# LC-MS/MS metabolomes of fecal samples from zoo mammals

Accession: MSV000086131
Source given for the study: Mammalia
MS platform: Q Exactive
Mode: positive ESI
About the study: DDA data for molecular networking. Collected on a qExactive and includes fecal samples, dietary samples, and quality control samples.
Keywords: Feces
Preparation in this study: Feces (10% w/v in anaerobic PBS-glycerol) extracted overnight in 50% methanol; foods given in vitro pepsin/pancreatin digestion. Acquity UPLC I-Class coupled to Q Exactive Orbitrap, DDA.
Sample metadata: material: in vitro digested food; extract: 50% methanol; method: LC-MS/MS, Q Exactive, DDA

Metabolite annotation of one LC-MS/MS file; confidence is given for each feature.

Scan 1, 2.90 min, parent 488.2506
mz:258.1600 int:0.20 C15H20N3O+
mz:241.1335 int:0.12 C15H17N2O+
mz:213.1386 int:0.05 C14H17N2+
mz:204.1062 int:0.04
mz:203.1025 int:1.00 C8H15N2O4+
mz:187.0866 int:0.04
mz:186.1276 int:0.06 C13H16N+
mz:159.0917 int:0.04
mz:143.1179 int:0.03
mz:130.0652 int:0.05 C9H8N+
mz:86.0964 int:0.12 C5H12N+
mz:70.0652 int:0.53 C4H8N+
Which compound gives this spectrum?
The ion is C24H34N5O6+. Likely class: Polypeptides.

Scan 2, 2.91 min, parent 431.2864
mz:243.1339 int:0.17 C11H19N2O4+
mz:219.1337 int:0.14 C9H19N2O4+
mz:213.1597 int:0.24 C11H21N2O2+
mz:201.0869 int:0.10 C8H13N2O4+
mz:197.1284 int:0.09 C10H17N2O2+
mz:185.1649 int:0.50 C10H21N2O+
mz:173.0923 int:0.06 C7H13N2O3+
mz:171.1127 int:0.17 C8H15N2O2+
mz:157.1337 int:0.04 C8H17N2O+
mz:143.1180 int:0.13 C7H15N2O+
mz:132.1019 int:0.06 C6H14NO2+
mz:102.0549 int:0.06 C4H8NO2+
mz:86.0964 int:1.00 C5H12N+
mz:72.0809 int:0.28 C4H10N+
What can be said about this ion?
Ion C20H39N4O6+, likely [M+H]+ of C20H38N4O6; structure open. Likely class: Polypeptides.

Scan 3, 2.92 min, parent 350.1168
mz:211.0710 int:0.03 C9H11N2O4+
mz:192.0477 int:0.21 C10H10NOS+
mz:174.0550 int:0.20 C10H8NO2+
mz:173.1285 int:0.07
mz:164.0529 int:0.08 C9H10NS+
mz:160.0428 int:0.19 C6H10NO2S+
mz:146.0598 int:0.02 C9H8NO+
mz:118.0648 int:0.02 C8H8N+
mz:114.0372 int:0.03 C5H8NS+
mz:114.0009 int:0.09 C4H4NOS+
mz:106.0651 int:1.00 C7H8N+
mz:86.0965 int:0.06
mz:72.0809 int:0.05
mz:70.0653 int:0.13 C4H8N+
Annotation?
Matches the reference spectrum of Ampicillin. Formula C16H19N3O4S, ion [M+H]+, structure CC1(C)SC2C(N=C(O)C(N)c3ccccc3)C(=O)N2C1C(=O)O. Class: Organoheterocyclic compounds > Lactams.

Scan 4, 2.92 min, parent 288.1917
mz:189.1232 int:0.04 C8H17N2O3+
mz:171.1129 int:0.09 C8H15N2O2+
mz:143.1179 int:1.00 C7H15N2O+
mz:132.1017 int:0.03
mz:129.1021 int:0.02
mz:118.0863 int:0.11 C5H12NO2+
mz:86.0965 int:0.38 C5H12N+
mz:72.0809 int:0.26 C4H10N+
What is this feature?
Ion C13H26N3O4+, likely [M+H]+ of C13H25N3O4; structure open.
Possible structures for C13H25N3O4 [M+H]+ (probability): Gly-Ile-Val, CCC(C)C(NC(=O)CN)C(=O)NC(C(=O)O)C(C)C, p=0.23 | Gly-Leu-Val, CC(C)CC(NC(=O)CN)C(=O)NC(C(=O)O)C(C)C, p=0.07 | something else, p=0.70

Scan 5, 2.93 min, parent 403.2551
mz:233.1495 int:0.08 C10H21N2O4+
mz:215.1390 int:0.04
mz:172.0717 int:0.02
mz:171.1128 int:0.12 C8H15N2O2+
mz:143.1179 int:0.27 C7H15N2O+
mz:87.0996 int:0.02
mz:86.0964 int:1.00 C5H12N+
mz:72.0808 int:0.03
What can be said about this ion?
Ion C18H35N4O6+, likely [M+H]+ of C18H34N4O6; structure open. Likely class: Polypeptides.
